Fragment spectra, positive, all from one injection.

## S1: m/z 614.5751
above 33% of base peak | 579.5319 [C37H71O4+ (H2O + NH3 lost)]
8-33% | 341.3044 [C21H41O3+] / 313.2726 [C19H37O3+] / 614.5697 [C37H76NO5+ precursor]
below 8% | 327.2889
Interpretation: Composition C37H76NO5+; not identified further. Retention 8.5 min.

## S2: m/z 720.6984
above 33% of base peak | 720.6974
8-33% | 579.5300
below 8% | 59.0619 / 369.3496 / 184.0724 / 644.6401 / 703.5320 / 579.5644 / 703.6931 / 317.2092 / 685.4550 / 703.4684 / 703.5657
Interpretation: Not annotated. Retention 8.8 min.

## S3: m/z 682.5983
above 33% of base peak | 682.5954 [C41H80NO6+ precursor] / 409.3300 [C25H45O4+]
8-33% | 577.5173 [C37H69O4+ (C4H11NO2 lost)] / 383.3137 [C23H43O4+] / 385.3442 / 665.4614
below 8% | 672.6227 / 664.6498 / 523.4724 [C33H63O4+ (C8H17NO2 lost)] / 367.3344 [C27H43+] / 665.5746 [C41H77O6+ (NH3 lost)] / 265.2576 / 409.3595 / 437.3684 / 552.3164 / 664.6708 / 411.3471 / 243.2105 / 665.5350 / 651.6490 / 647.5663 / 411.3254
Interpretation: Tentative composition C41H80NO6+. Retention 9.0 min.

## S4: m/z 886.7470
above 33% of base peak | 886.7443 [C55H100NO7+ precursor]
8-33% | 869.7178 [C55H97O7+ (NH3 lost)] / 589.4808 [C37H65O5+] / 587.4587 / 599.4990 [C39H67O4+] / 613.4856 [C39H65O5+] / 601.5122 / 851.7060 [C55H95O6+ (H2O + NH3 lost)]
below 8% | 573.4917 / 575.5006 [C37H67O4+] / 549.4831 / 615.5013 [C39H67O5+] / 591.4856 / 591.5024 / 828.6558 / 828.6865 / 541.4241 [C35H57O4+] / 883.8101 / 277.2134 / 603.5406 / 601.5488 / 595.4708
Interpretation: Composition C55H100NO7+; not identified further. Retention 9.2 min.

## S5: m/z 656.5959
above 33% of base peak | 369.3514 [C27H45+]
8-33% | 656.5934 [C43H78NO3+ precursor] / 639.5680 [C43H75O3+ (NH3 lost)]
below 8% | 621.4083 / 271.2269 / 591.3753
Interpretation: Tentative composition C43H78NO3+. Retention 9.6 min.

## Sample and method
Organism or sample type: Homo sapiens
Material: serum
Clinical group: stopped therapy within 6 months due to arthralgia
Time: 3 months
Treatment: aromatase inhibitor therapy
Method: positive mode
Title: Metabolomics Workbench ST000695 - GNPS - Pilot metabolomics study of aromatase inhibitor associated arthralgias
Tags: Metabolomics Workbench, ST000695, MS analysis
